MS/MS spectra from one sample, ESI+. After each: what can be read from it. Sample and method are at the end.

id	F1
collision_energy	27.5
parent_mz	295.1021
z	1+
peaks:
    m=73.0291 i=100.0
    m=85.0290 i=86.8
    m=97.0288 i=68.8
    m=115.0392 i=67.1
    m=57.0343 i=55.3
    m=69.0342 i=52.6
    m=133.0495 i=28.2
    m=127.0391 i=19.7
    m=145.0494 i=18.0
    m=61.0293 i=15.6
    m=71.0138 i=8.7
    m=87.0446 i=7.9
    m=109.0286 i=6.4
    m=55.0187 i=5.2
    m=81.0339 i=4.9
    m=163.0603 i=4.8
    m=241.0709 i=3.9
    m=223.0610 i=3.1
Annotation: Ion formula C11H19O9+; adduct and structure open. Confidence 1.00.
Fragment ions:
  163.0603: C6H11O5+ (loss of C5H8O4)
  145.0494: C6H9O4+ (loss of C5H10O5)
  133.0495: C5H9O4+ (loss of C6H10O5)
  127.0391: C6H7O3+ (loss of C5H12O6)
  115.0392: C5H7O3+ (loss of C6H12O6)
  109.0286: C6H5O2+ (loss of C5H14O7)
  97.0288: C5H5O2+ (loss of C6H14O7)
  87.0446: C4H7O2+
  85.0290: C4H5O2+
  81.0339: C5H5O+
  73.0291: C3H5O2+
  71.0138: C3H3O2+
  69.0342: C4H5O+
  61.0293: C2H5O2+
  57.0343: C3H5O+
  55.0187: C3H3O+
Structure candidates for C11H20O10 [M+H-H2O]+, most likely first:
  Vicianose, OC1COC(OCC2OC(O)C(O)C(O)C2O)C(O)C1O: 0.15
  O=CC(O)C(O)C(O)COC1OC(CO)C(O)C(O)C1O: 0.03
  none of these: 0.82

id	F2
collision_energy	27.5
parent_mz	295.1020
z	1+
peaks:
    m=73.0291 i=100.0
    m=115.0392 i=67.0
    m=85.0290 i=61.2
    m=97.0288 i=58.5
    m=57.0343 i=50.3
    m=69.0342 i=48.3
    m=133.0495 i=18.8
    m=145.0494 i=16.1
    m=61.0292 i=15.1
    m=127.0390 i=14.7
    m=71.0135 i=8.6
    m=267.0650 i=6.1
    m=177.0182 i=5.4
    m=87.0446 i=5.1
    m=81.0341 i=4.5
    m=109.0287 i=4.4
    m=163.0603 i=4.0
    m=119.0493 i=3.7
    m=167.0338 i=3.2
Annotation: Ion formula C11H19O9+; adduct and structure open. Confidence 1.00.
Fragment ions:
  177.0182: C9H5O4+ (loss of C2H14O5)
  163.0603: C6H11O5+ (loss of C5H8O4)
  145.0494: C6H9O4+ (loss of C5H10O5)
  133.0495: C5H9O4+ (loss of C6H10O5)
  127.0390: C6H7O3+ (loss of C5H12O6)
  115.0392: C5H7O3+ (loss of C6H12O6)
  109.0287: C6H5O2+ (loss of C5H14O7)
  97.0288: C5H5O2+ (loss of C6H14O7)
  87.0446: C4H7O2+
  85.0290: C4H5O2+
  81.0341: C5H5O+
  73.0291: C3H5O2+
  71.0135: C3H3O2+
  69.0342: C4H5O+
  61.0292: C2H5O2+
  57.0343: C3H5O+
Structure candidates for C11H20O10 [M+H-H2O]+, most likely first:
  Vicianose, OC1COC(OCC2OC(O)C(O)C(O)C2O)C(O)C1O: 0.15
  O=CC(O)C(O)C(O)COC1OC(CO)C(O)C(O)C1O: 0.03
  none of these: 0.82

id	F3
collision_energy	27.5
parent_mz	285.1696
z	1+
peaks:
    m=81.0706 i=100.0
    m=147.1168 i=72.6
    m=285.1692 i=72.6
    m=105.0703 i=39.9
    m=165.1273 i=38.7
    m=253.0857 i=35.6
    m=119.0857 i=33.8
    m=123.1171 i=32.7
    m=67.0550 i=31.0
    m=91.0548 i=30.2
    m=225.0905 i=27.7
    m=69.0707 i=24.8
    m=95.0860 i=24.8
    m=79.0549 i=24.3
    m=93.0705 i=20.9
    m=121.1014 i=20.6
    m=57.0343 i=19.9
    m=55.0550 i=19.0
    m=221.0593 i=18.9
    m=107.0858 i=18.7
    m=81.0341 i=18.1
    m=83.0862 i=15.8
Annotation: Ion formula C15H25O5+; adduct and structure open. Confidence 0.99.
Fragment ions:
  285.1692: C15H25O5+ (precursor)
  165.1273: C11H17O+ (loss of C4H8O4)
  147.1168: C11H15+ (loss of C4H10O5)
  123.1171: C9H15+ (loss of C6H10O5)
  121.1014: C9H13+ (loss of C6H12O5)
  119.0857: C9H11+ (loss of C6H14O5)
  107.0858: C8H11+ (loss of C7H14O5)
  105.0703: C8H9+ (loss of C7H16O5)
  95.0860: C7H11+ (loss of C8H14O5)
  93.0705: C7H9+ (loss of C8H16O5)
  91.0548: C7H7+ (loss of C8H18O5)
  83.0862: C6H11+
  81.0706: C6H9+
  81.0341: C5H5O+
  79.0549: C6H7+
  69.0707: C5H9+
  67.0550: C5H7+
  57.0343: C3H5O+
  55.0550: C4H7+

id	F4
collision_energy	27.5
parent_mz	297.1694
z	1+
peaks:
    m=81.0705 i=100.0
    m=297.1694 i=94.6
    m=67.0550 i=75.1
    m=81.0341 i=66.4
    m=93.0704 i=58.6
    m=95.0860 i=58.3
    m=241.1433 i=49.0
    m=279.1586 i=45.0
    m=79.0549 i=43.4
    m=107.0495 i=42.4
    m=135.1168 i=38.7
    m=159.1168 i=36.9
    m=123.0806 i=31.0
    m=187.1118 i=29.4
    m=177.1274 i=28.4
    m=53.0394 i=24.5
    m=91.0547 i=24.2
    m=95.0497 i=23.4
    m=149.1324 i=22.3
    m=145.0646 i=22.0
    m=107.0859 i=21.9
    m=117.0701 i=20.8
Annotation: Ion formula C16H25O5+; adduct and structure open. Confidence 0.98.
Fragment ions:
  297.1694: C16H25O5+ (precursor)
  279.1586: C16H23O4+ (loss of H2O)
  241.1433: C13H21O4+ (loss of C3H4O)
  187.1118: C13H15O+ (loss of C3H10O4)
  177.1274: C12H17O+ (loss of C4H8O4)
  159.1168: C12H15+ (loss of C4H10O5)
  149.1324: C11H17+ (loss of C5H8O5)
  145.0646: C10H9O+ (loss of C6H16O4)
  135.1168: C10H15+ (loss of C6H10O5)
  123.0806: C8H11O+ (loss of C8H14O4)
  117.0701: C9H9+ (loss of C7H16O5)
  107.0859: C8H11+ (loss of C8H14O5)
  107.0495: C7H7O+ (loss of C9H18O4)
  95.0860: C7H11+
  95.0497: C6H7O+
  93.0704: C7H9+
  91.0547: C7H7+
  81.0705: C6H9+
  81.0341: C5H5O+
  79.0549: C6H7+
  67.0550: C5H7+
  53.0394: C4H5+

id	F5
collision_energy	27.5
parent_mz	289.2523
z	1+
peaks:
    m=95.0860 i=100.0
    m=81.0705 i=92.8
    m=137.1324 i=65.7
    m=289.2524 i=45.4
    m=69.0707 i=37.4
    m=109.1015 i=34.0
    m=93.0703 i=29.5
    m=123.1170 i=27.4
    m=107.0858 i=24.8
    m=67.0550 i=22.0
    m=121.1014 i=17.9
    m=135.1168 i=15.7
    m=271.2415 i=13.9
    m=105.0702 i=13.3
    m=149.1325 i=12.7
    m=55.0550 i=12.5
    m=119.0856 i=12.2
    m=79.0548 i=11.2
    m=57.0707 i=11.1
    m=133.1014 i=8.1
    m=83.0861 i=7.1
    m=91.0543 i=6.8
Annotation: Ion formula C20H33O+; adduct and structure open. Confidence 1.00.
Fragment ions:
  289.2524: C20H33O+ (precursor)
  271.2415: C20H31+ (loss of H2O)
  149.1325: C11H17+ (loss of C9H16O)
  137.1324: C10H17+ (loss of C10H16O)
  135.1168: C10H15+ (loss of C10H18O)
  133.1014: C10H13+ (loss of C10H20O)
  123.1170: C9H15+ (loss of C11H18O)
  121.1014: C9H13+ (loss of C11H20O)
  119.0856: C9H11+ (loss of C11H22O)
  109.1015: C8H13+ (loss of C12H20O)
  107.0858: C8H11+ (loss of C12H22O)
  105.0702: C8H9+ (loss of C12H24O)
  95.0860: C7H11+ (loss of C13H22O)
  93.0703: C7H9+ (loss of C13H24O)
  91.0543: C7H7+ (loss of C13H26O)
  83.0861: C6H11+
  81.0705: C6H9+
  79.0548: C6H7+
  69.0707: C5H9+
  67.0550: C5H7+
  57.0707: C4H9+
  55.0550: C4H7+

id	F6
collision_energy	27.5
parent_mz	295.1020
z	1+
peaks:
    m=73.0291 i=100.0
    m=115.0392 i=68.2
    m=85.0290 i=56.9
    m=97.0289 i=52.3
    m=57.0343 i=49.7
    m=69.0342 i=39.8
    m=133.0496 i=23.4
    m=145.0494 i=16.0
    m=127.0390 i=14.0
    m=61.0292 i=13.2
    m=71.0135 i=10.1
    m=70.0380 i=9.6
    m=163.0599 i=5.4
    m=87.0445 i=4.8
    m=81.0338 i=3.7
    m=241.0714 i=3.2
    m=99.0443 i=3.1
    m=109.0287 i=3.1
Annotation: Ion formula C11H19O9+; adduct and structure open. Confidence 1.00.
Fragment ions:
  163.0599: C6H11O5+ (loss of C5H8O4)
  145.0494: C6H9O4+ (loss of C5H10O5)
  133.0496: C5H9O4+ (loss of C6H10O5)
  127.0390: C6H7O3+ (loss of C5H12O6)
  115.0392: C5H7O3+ (loss of C6H12O6)
  97.0289: C5H5O2+ (loss of C6H14O7)
  87.0445: C4H7O2+
  85.0290: C4H5O2+
  73.0291: C3H5O2+
  71.0135: C3H3O2+
  69.0342: C4H5O+
  61.0292: C2H5O2+
  57.0343: C3H5O+
Structure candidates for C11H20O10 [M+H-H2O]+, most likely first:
  Vicianose, OC1COC(OCC2OC(O)C(O)C(O)C2O)C(O)C1O: 0.15
  O=CC(O)C(O)C(O)COC1OC(CO)C(O)C(O)C1O: 0.03
  none of these: 0.82

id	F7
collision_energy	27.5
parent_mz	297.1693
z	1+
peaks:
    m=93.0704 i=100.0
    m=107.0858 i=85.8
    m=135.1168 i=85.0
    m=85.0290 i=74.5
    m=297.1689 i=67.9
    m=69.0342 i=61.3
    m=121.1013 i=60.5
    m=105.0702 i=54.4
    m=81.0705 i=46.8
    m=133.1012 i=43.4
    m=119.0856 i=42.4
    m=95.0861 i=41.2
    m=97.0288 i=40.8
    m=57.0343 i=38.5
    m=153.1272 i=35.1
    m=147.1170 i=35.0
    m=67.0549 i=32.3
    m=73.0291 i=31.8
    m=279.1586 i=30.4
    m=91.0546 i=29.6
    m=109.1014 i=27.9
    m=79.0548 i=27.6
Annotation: Ion formula C16H25O5+; adduct and structure open. Confidence 1.00.
Fragment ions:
  297.1689: C16H25O5+ (precursor)
  279.1586: C16H23O4+ (loss of H2O)
  153.1272: C10H17O+ (loss of C6H8O4)
  147.1170: C11H15+ (loss of C5H10O5)
  135.1168: C10H15+ (loss of C6H10O5)
  133.1012: C10H13+ (loss of C6H12O5)
  121.1013: C9H13+ (loss of C7H12O5)
  119.0856: C9H11+ (loss of C7H14O5)
  109.1014: C8H13+ (loss of C8H12O5)
  107.0858: C8H11+ (loss of C8H14O5)
  105.0702: C8H9+ (loss of C8H16O5)
  97.0288: C5H5O2+
  95.0861: C7H11+
  93.0704: C7H9+
  91.0546: C7H7+
  85.0290: C4H5O2+
  81.0705: C6H9+
  79.0548: C6H7+
  73.0291: C3H5O2+
  69.0342: C4H5O+
  67.0549: C5H7+
  57.0343: C3H5O+

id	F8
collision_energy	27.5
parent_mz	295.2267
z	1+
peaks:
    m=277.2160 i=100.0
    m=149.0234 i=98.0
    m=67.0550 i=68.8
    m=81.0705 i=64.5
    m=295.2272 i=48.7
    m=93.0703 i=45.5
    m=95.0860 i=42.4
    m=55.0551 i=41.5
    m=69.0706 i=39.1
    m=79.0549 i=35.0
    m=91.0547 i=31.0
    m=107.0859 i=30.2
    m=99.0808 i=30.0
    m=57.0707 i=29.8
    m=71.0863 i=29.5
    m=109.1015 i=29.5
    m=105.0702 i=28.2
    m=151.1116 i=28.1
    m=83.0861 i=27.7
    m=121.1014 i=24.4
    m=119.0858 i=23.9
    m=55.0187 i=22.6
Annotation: Ion formula C18H31O3+; adduct and structure open. Confidence 1.00.
Fragment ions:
  295.2272: C18H31O3+ (precursor)
  277.2160: C18H29O2+ (loss of H2O)
  151.1116: C10H15O+ (loss of C8H16O2)
  121.1014: C9H13+ (loss of C9H18O3)
  119.0858: C9H11+ (loss of C9H20O3)
  109.1015: C8H13+ (loss of C10H18O3)
  107.0859: C8H11+ (loss of C10H20O3)
  105.0702: C8H9+ (loss of C10H22O3)
  99.0808: C6H11O+ (loss of C12H20O2)
  95.0860: C7H11+
  93.0703: C7H9+
  91.0547: C7H7+
  83.0861: C6H11+
  81.0705: C6H9+
  79.0549: C6H7+
  71.0863: C5H11+
  69.0706: C5H9+
  67.0550: C5H7+
  57.0707: C4H9+
  55.0551: C4H7+
  55.0187: C3H3O+

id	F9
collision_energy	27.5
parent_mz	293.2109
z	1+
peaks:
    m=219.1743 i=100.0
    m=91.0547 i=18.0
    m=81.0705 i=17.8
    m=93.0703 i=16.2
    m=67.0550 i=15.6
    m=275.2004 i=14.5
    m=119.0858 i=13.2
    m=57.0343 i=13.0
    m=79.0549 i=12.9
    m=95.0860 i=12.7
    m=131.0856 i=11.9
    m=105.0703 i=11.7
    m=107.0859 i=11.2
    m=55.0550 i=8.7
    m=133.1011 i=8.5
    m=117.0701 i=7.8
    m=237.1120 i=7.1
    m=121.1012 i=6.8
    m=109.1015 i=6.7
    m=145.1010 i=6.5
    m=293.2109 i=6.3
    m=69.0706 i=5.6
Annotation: Ion formula C18H29O3+; adduct and structure open. Confidence 1.00.
Fragment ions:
  293.2109: C18H29O3+ (precursor)
  275.2004: C18H27O2+ (loss of H2O)
  219.1743: C15H23O+ (loss of C3H6O2)
  145.1010: C11H13+ (loss of C7H16O3)
  133.1011: C10H13+ (loss of C8H16O3)
  131.0856: C10H11+ (loss of C8H18O3)
  121.1012: C9H13+ (loss of C9H16O3)
  119.0858: C9H11+ (loss of C9H18O3)
  117.0701: C9H9+ (loss of C9H20O3)
  109.1015: C8H13+ (loss of C10H16O3)
  107.0859: C8H11+ (loss of C10H18O3)
  105.0703: C8H9+ (loss of C10H20O3)
  95.0860: C7H11+ (loss of C11H18O3)
  93.0703: C7H9+
  91.0547: C7H7+
  81.0705: C6H9+
  79.0549: C6H7+
  69.0706: C5H9+
  67.0550: C5H7+
  57.0343: C3H5O+
  55.0550: C4H7+

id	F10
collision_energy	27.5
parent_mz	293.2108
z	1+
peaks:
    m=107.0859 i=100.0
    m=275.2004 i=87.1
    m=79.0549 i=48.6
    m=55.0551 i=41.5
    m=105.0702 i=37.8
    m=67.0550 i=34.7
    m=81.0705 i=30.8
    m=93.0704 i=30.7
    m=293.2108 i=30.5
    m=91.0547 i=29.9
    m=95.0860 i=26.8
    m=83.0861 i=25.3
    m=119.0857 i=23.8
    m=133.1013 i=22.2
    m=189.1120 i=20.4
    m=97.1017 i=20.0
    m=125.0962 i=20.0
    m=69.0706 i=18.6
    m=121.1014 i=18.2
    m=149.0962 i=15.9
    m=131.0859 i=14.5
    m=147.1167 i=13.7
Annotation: Likely formula C18H28O3 ([M+H]+, ion C18H29O3+). Confidence 0.76.
Fragment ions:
  293.2108: C18H29O3+ (precursor)
  275.2004: C18H27O2+ (loss of H2O)
  149.0962: C10H13O+ (loss of C8H16O2)
  147.1167: C11H15+ (loss of C7H14O3)
  133.1013: C10H13+ (loss of C8H16O3)
  131.0859: C10H11+ (loss of C8H18O3)
  125.0962: C8H13O+ (loss of C10H16O2)
  121.1014: C9H13+ (loss of C9H16O3)
  119.0857: C9H11+ (loss of C9H18O3)
  107.0859: C8H11+ (loss of C10H18O3)
  105.0702: C8H9+ (loss of C10H20O3)
  97.1017: C7H13+ (loss of C11H16O3)
  95.0860: C7H11+ (loss of C11H18O3)
  93.0704: C7H9+
  91.0547: C7H7+
  83.0861: C6H11+
  81.0705: C6H9+
  79.0549: C6H7+
  69.0706: C5H9+
  67.0550: C5H7+
  55.0551: C4H7+

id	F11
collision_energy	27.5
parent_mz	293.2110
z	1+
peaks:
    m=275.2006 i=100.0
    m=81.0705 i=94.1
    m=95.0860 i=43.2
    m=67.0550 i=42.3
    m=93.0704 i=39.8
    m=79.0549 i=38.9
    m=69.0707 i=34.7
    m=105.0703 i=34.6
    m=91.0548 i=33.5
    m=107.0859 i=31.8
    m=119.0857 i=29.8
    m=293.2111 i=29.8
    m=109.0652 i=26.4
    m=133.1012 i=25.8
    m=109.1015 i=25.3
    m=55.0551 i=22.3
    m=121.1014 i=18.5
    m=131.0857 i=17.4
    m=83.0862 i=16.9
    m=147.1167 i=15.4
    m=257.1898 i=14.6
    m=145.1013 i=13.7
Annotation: Ion formula C18H29O3+; adduct and structure open. Class: Fatty Acyls. Confidence 1.00.
Fragment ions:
  293.2111: C18H29O3+ (precursor)
  275.2006: C18H27O2+ (loss of H2O)
  257.1898: C18H25O+ (loss of 2 H2O)
  147.1167: C11H15+ (loss of C7H14O3)
  145.1013: C11H13+ (loss of C7H16O3)
  133.1012: C10H13+ (loss of C8H16O3)
  131.0857: C10H11+ (loss of C8H18O3)
  121.1014: C9H13+ (loss of C9H16O3)
  119.0857: C9H11+ (loss of C9H18O3)
  109.1015: C8H13+ (loss of C10H16O3)
  109.0652: C7H9O+ (loss of C11H20O2)
  107.0859: C8H11+ (loss of C10H18O3)
  105.0703: C8H9+ (loss of C10H20O3)
  95.0860: C7H11+ (loss of C11H18O3)
  93.0704: C7H9+
  91.0548: C7H7+
  83.0862: C6H11+
  81.0705: C6H9+
  79.0549: C6H7+
  69.0707: C5H9+
  67.0550: C5H7+
  55.0551: C4H7+

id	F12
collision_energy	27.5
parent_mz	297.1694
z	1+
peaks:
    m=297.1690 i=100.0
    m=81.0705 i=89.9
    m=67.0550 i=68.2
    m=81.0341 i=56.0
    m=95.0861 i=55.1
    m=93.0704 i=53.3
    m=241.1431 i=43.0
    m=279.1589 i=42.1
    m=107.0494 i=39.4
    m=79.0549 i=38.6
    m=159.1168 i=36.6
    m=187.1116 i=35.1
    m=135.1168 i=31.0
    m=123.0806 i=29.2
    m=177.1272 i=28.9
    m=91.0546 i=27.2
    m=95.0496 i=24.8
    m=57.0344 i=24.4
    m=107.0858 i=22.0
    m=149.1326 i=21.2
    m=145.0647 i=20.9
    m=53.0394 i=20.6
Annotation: Ion formula C16H25O5+; adduct and structure open. Confidence 0.98.
Fragment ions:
  297.1690: C16H25O5+ (precursor)
  279.1589: C16H23O4+ (loss of H2O)
  241.1431: C13H21O4+ (loss of C3H4O)
  187.1116: C13H15O+ (loss of C3H10O4)
  177.1272: C12H17O+ (loss of C4H8O4)
  159.1168: C12H15+ (loss of C4H10O5)
  149.1326: C11H17+ (loss of C5H8O5)
  145.0647: C10H9O+ (loss of C6H16O4)
  135.1168: C10H15+ (loss of C6H10O5)
  123.0806: C8H11O+ (loss of C8H14O4)
  107.0858: C8H11+ (loss of C8H14O5)
  107.0494: C7H7O+ (loss of C9H18O4)
  95.0861: C7H11+
  95.0496: C6H7O+
  93.0704: C7H9+
  91.0546: C7H7+
  81.0705: C6H9+
  81.0341: C5H5O+
  79.0549: C6H7+
  67.0550: C5H7+
  57.0344: C3H5O+
  53.0394: C4H5+

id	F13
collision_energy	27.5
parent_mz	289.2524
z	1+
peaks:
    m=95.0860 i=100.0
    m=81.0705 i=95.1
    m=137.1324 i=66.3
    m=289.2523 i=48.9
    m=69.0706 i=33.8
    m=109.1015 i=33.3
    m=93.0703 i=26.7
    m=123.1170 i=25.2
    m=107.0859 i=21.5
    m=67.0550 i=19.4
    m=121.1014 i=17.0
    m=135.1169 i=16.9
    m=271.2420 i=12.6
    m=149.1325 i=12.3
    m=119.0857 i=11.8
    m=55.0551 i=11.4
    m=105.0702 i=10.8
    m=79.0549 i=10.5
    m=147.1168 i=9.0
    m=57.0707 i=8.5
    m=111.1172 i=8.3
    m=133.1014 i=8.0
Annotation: Ion formula C20H33O+; adduct and structure open. Confidence 1.00.
Fragment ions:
  289.2523: C20H33O+ (precursor)
  271.2420: C20H31+ (loss of H2O)
  149.1325: C11H17+ (loss of C9H16O)
  147.1168: C11H15+ (loss of C9H18O)
  137.1324: C10H17+ (loss of C10H16O)
  135.1169: C10H15+ (loss of C10H18O)
  133.1014: C10H13+ (loss of C10H20O)
  123.1170: C9H15+ (loss of C11H18O)
  121.1014: C9H13+ (loss of C11H20O)
  119.0857: C9H11+ (loss of C11H22O)
  111.1172: C8H15+ (loss of C12H18O)
  109.1015: C8H13+ (loss of C12H20O)
  107.0859: C8H11+ (loss of C12H22O)
  105.0702: C8H9+ (loss of C12H24O)
  95.0860: C7H11+ (loss of C13H22O)
  93.0703: C7H9+ (loss of C13H24O)
  81.0705: C6H9+
  79.0549: C6H7+
  69.0706: C5H9+
  67.0550: C5H7+
  57.0707: C4H9+
  55.0551: C4H7+

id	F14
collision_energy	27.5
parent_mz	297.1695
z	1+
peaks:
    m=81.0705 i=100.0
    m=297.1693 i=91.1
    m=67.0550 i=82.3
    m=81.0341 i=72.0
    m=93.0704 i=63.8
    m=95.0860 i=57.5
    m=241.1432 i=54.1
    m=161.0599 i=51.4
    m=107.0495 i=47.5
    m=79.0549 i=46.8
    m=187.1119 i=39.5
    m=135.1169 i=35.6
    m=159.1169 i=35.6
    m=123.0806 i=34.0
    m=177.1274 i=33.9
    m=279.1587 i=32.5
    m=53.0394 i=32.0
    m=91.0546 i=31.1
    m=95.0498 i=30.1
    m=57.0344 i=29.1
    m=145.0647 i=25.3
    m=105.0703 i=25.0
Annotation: Ion formula C16H25O5+; adduct and structure open. Confidence 0.98.
Fragment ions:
  297.1693: C16H25O5+ (precursor)
  279.1587: C16H23O4+ (loss of H2O)
  241.1432: C13H21O4+ (loss of C3H4O)
  187.1119: C13H15O+ (loss of C3H10O4)
  177.1274: C12H17O+ (loss of C4H8O4)
  161.0599: C10H9O2+ (loss of C6H16O3)
  159.1169: C12H15+ (loss of C4H10O5)
  145.0647: C10H9O+ (loss of C6H16O4)
  135.1169: C10H15+ (loss of C6H10O5)
  123.0806: C8H11O+ (loss of C8H14O4)
  107.0495: C7H7O+ (loss of C9H18O4)
  105.0703: C8H9+ (loss of C8H16O5)
  95.0860: C7H11+
  95.0498: C6H7O+
  93.0704: C7H9+
  91.0546: C7H7+
  81.0705: C6H9+
  81.0341: C5H5O+
  79.0549: C6H7+
  67.0550: C5H7+
  57.0344: C3H5O+
  53.0394: C4H5+

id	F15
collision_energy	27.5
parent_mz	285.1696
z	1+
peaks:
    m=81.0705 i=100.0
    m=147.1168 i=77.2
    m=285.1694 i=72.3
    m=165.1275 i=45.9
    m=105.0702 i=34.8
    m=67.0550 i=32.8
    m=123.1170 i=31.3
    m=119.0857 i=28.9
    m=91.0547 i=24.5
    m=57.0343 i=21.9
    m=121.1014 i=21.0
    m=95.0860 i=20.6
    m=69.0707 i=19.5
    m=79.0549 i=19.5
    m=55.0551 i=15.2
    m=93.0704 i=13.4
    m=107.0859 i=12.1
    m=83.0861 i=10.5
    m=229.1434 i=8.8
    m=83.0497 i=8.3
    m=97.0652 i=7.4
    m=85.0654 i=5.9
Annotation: Ion formula C15H25O5+; adduct and structure open. Confidence 0.99.
Fragment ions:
  285.1694: C15H25O5+ (precursor)
  229.1434: C12H21O4+ (loss of C3H4O)
  165.1275: C11H17O+ (loss of C4H8O4)
  147.1168: C11H15+ (loss of C4H10O5)
  123.1170: C9H15+ (loss of C6H10O5)
  121.1014: C9H13+ (loss of C6H12O5)
  119.0857: C9H11+ (loss of C6H14O5)
  107.0859: C8H11+ (loss of C7H14O5)
  105.0702: C8H9+ (loss of C7H16O5)
  97.0652: C6H9O+ (loss of C9H16O4)
  95.0860: C7H11+ (loss of C8H14O5)
  93.0704: C7H9+ (loss of C8H16O5)
  91.0547: C7H7+ (loss of C8H18O5)
  85.0654: C5H9O+
  83.0861: C6H11+
  83.0497: C5H7O+
  81.0705: C6H9+
  79.0549: C6H7+
  69.0707: C5H9+
  67.0550: C5H7+
  57.0343: C3H5O+
  55.0551: C4H7+

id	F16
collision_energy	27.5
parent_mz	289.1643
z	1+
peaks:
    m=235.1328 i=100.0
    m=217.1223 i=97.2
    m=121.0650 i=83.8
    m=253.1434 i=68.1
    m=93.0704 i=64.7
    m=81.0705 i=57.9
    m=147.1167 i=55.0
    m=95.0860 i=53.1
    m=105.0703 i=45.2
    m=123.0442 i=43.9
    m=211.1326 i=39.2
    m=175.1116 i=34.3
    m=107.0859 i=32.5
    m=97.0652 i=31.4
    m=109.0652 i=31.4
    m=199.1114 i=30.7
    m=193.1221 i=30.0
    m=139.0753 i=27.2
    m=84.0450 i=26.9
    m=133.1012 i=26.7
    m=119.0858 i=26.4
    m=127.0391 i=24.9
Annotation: Likely formula C14H24O6 ([M+H]+, ion C14H25O6+). Confidence 0.97.
Fragment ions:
  253.1434: C14H21O4+ (loss of 2 H2O)
  235.1328: C14H19O3+ (loss of 3 H2O)
  217.1223: C14H17O2+ (loss of H8O4)
  211.1326: C12H19O3+ (loss of C2H6O3)
  199.1114: C14H15O+ (loss of H10O5)
  193.1221: C12H17O2+ (loss of C2H8O4)
  175.1116: C12H15O+ (loss of C2H10O5)
  147.1167: C11H15+ (loss of C3H10O6)
  139.0753: C8H11O2+ (loss of C6H14O4)
  133.1012: C10H13+ (loss of C4H12O6)
  127.0391: C6H7O3+ (loss of C8H18O3)
  123.0442: C7H7O2+ (loss of C7H18O4)
  121.0650: C8H9O+ (loss of C6H16O5)
  119.0858: C9H11+ (loss of C5H14O6)
  109.0652: C7H9O+ (loss of C7H16O5)
  107.0859: C8H11+ (loss of C6H14O6)
  105.0703: C8H9+ (loss of C6H16O6)
  97.0652: C6H9O+ (loss of C8H16O5)
  95.0860: C7H11+ (loss of C7H14O6)
  93.0704: C7H9+ (loss of C7H16O6)
  81.0705: C6H9+
Structure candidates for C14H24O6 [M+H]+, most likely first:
  3,10-dihydroxy-4,9-dimethyldodec-6-enedioic acid, CC(CC=CCC(C)C(O)CC(=O)O)C(O)CC(=O)O: 0.30
  none of these: 0.70

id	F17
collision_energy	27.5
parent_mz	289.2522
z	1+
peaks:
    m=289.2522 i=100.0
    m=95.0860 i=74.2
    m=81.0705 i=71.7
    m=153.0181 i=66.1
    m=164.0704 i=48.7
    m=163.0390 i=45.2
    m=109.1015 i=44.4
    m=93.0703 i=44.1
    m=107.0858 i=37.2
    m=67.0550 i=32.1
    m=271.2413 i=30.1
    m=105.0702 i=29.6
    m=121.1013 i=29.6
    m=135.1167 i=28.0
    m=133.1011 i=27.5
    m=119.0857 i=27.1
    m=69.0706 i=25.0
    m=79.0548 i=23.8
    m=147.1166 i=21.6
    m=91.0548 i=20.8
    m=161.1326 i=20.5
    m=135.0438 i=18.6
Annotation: Ion formula C20H33O+; adduct and structure open. Confidence 1.00.
Fragment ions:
  289.2522: C20H33O+ (precursor)
  161.1326: C12H17+ (loss of C8H16O)
  147.1166: C11H15+ (loss of C9H18O)
  135.1167: C10H15+ (loss of C10H18O)
  133.1011: C10H13+ (loss of C10H20O)
  121.1013: C9H13+ (loss of C11H20O)
  119.0857: C9H11+ (loss of C11H22O)
  109.1015: C8H13+ (loss of C12H20O)
  107.0858: C8H11+ (loss of C12H22O)
  105.0702: C8H9+ (loss of C12H24O)
  95.0860: C7H11+ (loss of C13H22O)
  93.0703: C7H9+ (loss of C13H24O)
  91.0548: C7H7+ (loss of C13H26O)
  81.0705: C6H9+
  79.0548: C6H7+
  69.0706: C5H9+
  67.0550: C5H7+

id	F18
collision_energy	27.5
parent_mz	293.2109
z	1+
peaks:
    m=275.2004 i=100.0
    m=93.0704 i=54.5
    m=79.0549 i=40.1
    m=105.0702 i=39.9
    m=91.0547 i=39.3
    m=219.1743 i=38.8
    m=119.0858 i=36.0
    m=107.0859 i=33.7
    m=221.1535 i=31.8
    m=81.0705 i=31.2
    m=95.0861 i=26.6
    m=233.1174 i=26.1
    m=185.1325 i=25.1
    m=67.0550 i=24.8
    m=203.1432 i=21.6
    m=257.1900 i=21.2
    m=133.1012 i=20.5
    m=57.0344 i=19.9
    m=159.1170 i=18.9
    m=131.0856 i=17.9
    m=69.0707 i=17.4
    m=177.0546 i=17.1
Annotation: Ion formula C18H29O3+; adduct and structure open. Confidence 1.00.
Fragment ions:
  275.2004: C18H27O2+ (loss of H2O)
  257.1900: C18H25O+ (loss of 2 H2O)
  221.1535: C14H21O2+ (loss of C4H8O)
  219.1743: C15H23O+ (loss of C3H6O2)
  203.1432: C14H19O+ (loss of C4H10O2)
  159.1170: C12H15+ (loss of C6H14O3)
  133.1012: C10H13+ (loss of C8H16O3)
  131.0856: C10H11+ (loss of C8H18O3)
  119.0858: C9H11+ (loss of C9H18O3)
  107.0859: C8H11+ (loss of C10H18O3)
  105.0702: C8H9+ (loss of C10H20O3)
  95.0861: C7H11+ (loss of C11H18O3)
  93.0704: C7H9+
  91.0547: C7H7+
  81.0705: C6H9+
  79.0549: C6H7+
  69.0707: C5H9+
  67.0550: C5H7+
  57.0344: C3H5O+

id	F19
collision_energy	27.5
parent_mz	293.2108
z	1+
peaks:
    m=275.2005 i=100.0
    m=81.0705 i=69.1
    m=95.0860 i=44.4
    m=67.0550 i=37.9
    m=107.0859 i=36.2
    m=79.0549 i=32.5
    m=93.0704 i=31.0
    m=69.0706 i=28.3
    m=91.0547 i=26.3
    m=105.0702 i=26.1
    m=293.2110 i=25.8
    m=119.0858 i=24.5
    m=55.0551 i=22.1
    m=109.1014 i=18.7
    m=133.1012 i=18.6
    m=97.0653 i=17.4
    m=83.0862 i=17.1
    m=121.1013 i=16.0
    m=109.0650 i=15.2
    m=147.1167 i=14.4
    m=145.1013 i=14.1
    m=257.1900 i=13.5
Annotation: Ion formula C18H29O3+; adduct and structure open. Class: Fatty Acyls. Confidence 1.00.
Fragment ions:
  293.2110: C18H29O3+ (precursor)
  275.2005: C18H27O2+ (loss of H2O)
  257.1900: C18H25O+ (loss of 2 H2O)
  147.1167: C11H15+ (loss of C7H14O3)
  145.1013: C11H13+ (loss of C7H16O3)
  133.1012: C10H13+ (loss of C8H16O3)
  121.1013: C9H13+ (loss of C9H16O3)
  119.0858: C9H11+ (loss of C9H18O3)
  109.1014: C8H13+ (loss of C10H16O3)
  109.0650: C7H9O+ (loss of C11H20O2)
  107.0859: C8H11+ (loss of C10H18O3)
  105.0702: C8H9+ (loss of C10H20O3)
  97.0653: C6H9O+ (loss of C12H20O2)
  95.0860: C7H11+ (loss of C11H18O3)
  93.0704: C7H9+
  91.0547: C7H7+
  83.0862: C6H11+
  81.0705: C6H9+
  79.0549: C6H7+
  69.0706: C5H9+
  67.0550: C5H7+
  55.0551: C4H7+

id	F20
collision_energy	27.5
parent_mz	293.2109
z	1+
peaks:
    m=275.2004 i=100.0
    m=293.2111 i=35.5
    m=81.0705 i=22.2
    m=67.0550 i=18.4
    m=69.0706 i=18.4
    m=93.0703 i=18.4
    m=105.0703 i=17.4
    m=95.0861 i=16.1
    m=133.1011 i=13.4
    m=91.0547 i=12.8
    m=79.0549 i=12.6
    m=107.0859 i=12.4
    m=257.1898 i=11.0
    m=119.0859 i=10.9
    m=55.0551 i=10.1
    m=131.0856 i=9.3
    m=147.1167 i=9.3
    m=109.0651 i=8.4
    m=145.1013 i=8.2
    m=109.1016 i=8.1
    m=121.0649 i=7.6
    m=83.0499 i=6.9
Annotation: Likely formula C18H28O3 ([M+H]+, ion C18H29O3+). Class: Fatty Acyls. Confidence 0.82.
Fragment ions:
  293.2111: C18H29O3+ (precursor)
  275.2004: C18H27O2+ (loss of H2O)
  257.1898: C18H25O+ (loss of 2 H2O)
  147.1167: C11H15+ (loss of C7H14O3)
  145.1013: C11H13+ (loss of C7H16O3)
  133.1011: C10H13+ (loss of C8H16O3)
  131.0856: C10H11+ (loss of C8H18O3)
  121.0649: C8H9O+ (loss of C10H20O2)
  119.0859: C9H11+ (loss of C9H18O3)
  109.1016: C8H13+ (loss of C10H16O3)
  109.0651: C7H9O+ (loss of C11H20O2)
  107.0859: C8H11+ (loss of C10H18O3)
  105.0703: C8H9+ (loss of C10H20O3)
  95.0861: C7H11+ (loss of C11H18O3)
  93.0703: C7H9+
  91.0547: C7H7+
  83.0499: C5H7O+
  81.0705: C6H9+
  79.0549: C6H7+
  69.0706: C5H9+
  67.0550: C5H7+
  55.0551: C4H7+

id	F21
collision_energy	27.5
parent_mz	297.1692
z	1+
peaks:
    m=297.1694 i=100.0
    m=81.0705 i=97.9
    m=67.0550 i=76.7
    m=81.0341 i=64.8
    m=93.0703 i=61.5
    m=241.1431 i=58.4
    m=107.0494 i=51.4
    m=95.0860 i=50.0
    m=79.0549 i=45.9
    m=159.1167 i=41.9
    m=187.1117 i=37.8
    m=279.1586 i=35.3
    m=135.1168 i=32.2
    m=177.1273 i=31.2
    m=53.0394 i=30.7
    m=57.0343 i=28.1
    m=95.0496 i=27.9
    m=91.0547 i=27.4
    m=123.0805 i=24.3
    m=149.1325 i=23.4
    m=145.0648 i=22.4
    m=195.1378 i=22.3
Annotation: Ion formula C16H25O5+; adduct and structure open. Confidence 0.98.
Fragment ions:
  297.1694: C16H25O5+ (precursor)
  279.1586: C16H23O4+ (loss of H2O)
  241.1431: C13H21O4+ (loss of C3H4O)
  195.1378: C12H19O2+ (loss of C4H6O3)
  187.1117: C13H15O+ (loss of C3H10O4)
  177.1273: C12H17O+ (loss of C4H8O4)
  159.1167: C12H15+ (loss of C4H10O5)
  149.1325: C11H17+ (loss of C5H8O5)
  145.0648: C10H9O+ (loss of C6H16O4)
  135.1168: C10H15+ (loss of C6H10O5)
  123.0805: C8H11O+ (loss of C8H14O4)
  107.0494: C7H7O+ (loss of C9H18O4)
  95.0860: C7H11+
  95.0496: C6H7O+
  93.0703: C7H9+
  91.0547: C7H7+
  81.0705: C6H9+
  81.0341: C5H5O+
  79.0549: C6H7+
  67.0550: C5H7+
  57.0343: C3H5O+
  53.0394: C4H5+

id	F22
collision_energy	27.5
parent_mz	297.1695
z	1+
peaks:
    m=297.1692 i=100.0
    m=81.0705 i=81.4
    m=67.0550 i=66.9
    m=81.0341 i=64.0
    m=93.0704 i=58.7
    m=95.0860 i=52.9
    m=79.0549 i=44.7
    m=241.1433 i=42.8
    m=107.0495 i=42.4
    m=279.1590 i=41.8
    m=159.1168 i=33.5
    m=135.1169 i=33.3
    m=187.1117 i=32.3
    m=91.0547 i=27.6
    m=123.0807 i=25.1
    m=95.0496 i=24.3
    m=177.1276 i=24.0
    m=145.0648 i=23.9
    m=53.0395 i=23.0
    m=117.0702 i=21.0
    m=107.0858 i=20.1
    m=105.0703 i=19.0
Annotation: Ion formula C16H25O5+; adduct and structure open. Confidence 0.98.
Fragment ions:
  297.1692: C16H25O5+ (precursor)
  279.1590: C16H23O4+ (loss of H2O)
  241.1433: C13H21O4+ (loss of C3H4O)
  187.1117: C13H15O+ (loss of C3H10O4)
  177.1276: C12H17O+ (loss of C4H8O4)
  159.1168: C12H15+ (loss of C4H10O5)
  145.0648: C10H9O+ (loss of C6H16O4)
  135.1169: C10H15+ (loss of C6H10O5)
  123.0807: C8H11O+ (loss of C8H14O4)
  117.0702: C9H9+ (loss of C7H16O5)
  107.0858: C8H11+ (loss of C8H14O5)
  107.0495: C7H7O+ (loss of C9H18O4)
  105.0703: C8H9+ (loss of C8H16O5)
  95.0860: C7H11+
  95.0496: C6H7O+
  93.0704: C7H9+
  91.0547: C7H7+
  81.0705: C6H9+
  81.0341: C5H5O+
  79.0549: C6H7+
  67.0550: C5H7+
  53.0395: C4H5+

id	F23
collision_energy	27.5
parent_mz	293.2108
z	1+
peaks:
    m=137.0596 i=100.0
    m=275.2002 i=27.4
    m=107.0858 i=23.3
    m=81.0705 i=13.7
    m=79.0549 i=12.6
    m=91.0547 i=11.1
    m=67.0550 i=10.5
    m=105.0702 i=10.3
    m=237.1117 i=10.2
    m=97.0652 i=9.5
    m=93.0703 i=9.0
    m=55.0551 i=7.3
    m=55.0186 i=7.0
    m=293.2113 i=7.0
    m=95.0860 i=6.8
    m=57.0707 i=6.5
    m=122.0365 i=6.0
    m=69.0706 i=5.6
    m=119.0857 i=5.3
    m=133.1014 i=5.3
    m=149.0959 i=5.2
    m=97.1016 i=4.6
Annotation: Ion formula C18H29O3+; adduct and structure open. Confidence 1.00.
Fragment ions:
  293.2113: C18H29O3+ (precursor)
  275.2002: C18H27O2+ (loss of H2O)
  149.0959: C10H13O+ (loss of C8H16O2)
  137.0596: C8H9O2+ (loss of C10H20O)
  133.1014: C10H13+ (loss of C8H16O3)
  119.0857: C9H11+ (loss of C9H18O3)
  107.0858: C8H11+ (loss of C10H18O3)
  105.0702: C8H9+ (loss of C10H20O3)
  97.1016: C7H13+ (loss of C11H16O3)
  97.0652: C6H9O+ (loss of C12H20O2)
  95.0860: C7H11+ (loss of C11H18O3)
  93.0703: C7H9+
  91.0547: C7H7+
  81.0705: C6H9+
  79.0549: C6H7+
  69.0706: C5H9+
  67.0550: C5H7+
  57.0707: C4H9+
  55.0551: C4H7+
  55.0186: C3H3O+

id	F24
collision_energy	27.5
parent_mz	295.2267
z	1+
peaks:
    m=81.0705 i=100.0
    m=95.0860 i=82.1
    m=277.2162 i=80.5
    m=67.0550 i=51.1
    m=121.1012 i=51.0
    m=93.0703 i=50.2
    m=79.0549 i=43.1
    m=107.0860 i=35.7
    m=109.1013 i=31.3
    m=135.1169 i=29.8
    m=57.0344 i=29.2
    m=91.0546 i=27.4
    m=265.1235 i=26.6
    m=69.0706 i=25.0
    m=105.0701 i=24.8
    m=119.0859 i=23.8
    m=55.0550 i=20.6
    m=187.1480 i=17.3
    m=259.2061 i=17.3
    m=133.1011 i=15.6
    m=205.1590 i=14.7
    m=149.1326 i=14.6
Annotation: Ion formula C18H31O3+; adduct and structure open. Confidence 1.00.
Fragment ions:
  277.2162: C18H29O2+ (loss of H2O)
  259.2061: C18H27O+ (loss of 2 H2O)
  205.1590: C14H21O+ (loss of C4H10O2)
  149.1326: C11H17+ (loss of C7H14O3)
  135.1169: C10H15+ (loss of C8H16O3)
  133.1011: C10H13+ (loss of C8H18O3)
  121.1012: C9H13+ (loss of C9H18O3)
  119.0859: C9H11+ (loss of C9H20O3)
  109.1013: C8H13+ (loss of C10H18O3)
  107.0860: C8H11+ (loss of C10H20O3)
  105.0701: C8H9+ (loss of C10H22O3)
  95.0860: C7H11+
  93.0703: C7H9+
  91.0546: C7H7+
  81.0705: C6H9+
  79.0549: C6H7+
  69.0706: C5H9+
  67.0550: C5H7+
  57.0344: C3H5O+
  55.0550: C4H7+

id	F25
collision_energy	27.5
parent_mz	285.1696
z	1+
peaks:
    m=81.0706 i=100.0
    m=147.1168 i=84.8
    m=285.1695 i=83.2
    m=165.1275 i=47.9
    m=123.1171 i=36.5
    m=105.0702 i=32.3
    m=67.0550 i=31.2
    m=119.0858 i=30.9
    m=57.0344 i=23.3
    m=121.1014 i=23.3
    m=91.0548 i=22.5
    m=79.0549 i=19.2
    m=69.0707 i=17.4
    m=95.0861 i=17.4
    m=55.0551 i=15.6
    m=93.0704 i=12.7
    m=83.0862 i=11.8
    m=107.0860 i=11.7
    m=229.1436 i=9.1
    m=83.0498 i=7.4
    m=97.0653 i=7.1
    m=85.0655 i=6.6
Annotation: Ion formula C15H25O5+; adduct and structure open. Confidence 0.99.
Fragment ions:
  285.1695: C15H25O5+ (precursor)
  229.1436: C12H21O4+ (loss of C3H4O)
  165.1275: C11H17O+ (loss of C4H8O4)
  147.1168: C11H15+ (loss of C4H10O5)
  123.1171: C9H15+ (loss of C6H10O5)
  121.1014: C9H13+ (loss of C6H12O5)
  119.0858: C9H11+ (loss of C6H14O5)
  107.0860: C8H11+ (loss of C7H14O5)
  105.0702: C8H9+ (loss of C7H16O5)
  97.0653: C6H9O+ (loss of C9H16O4)
  95.0861: C7H11+ (loss of C8H14O5)
  93.0704: C7H9+ (loss of C8H16O5)
  91.0548: C7H7+ (loss of C8H18O5)
  85.0655: C5H9O+
  83.0862: C6H11+
  83.0498: C5H7O+
  81.0706: C6H9+
  79.0549: C6H7+
  69.0707: C5H9+
  67.0550: C5H7+
  57.0344: C3H5O+
  55.0551: C4H7+

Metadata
Source given for the study: Lespedeza thunbergii subsp. Formosa
Mass spectrometer: Q Exactive
Data set: Reference metabolome of Lespedeza thunbergii subsp. Formosa, several tissues, redundant spectra removed
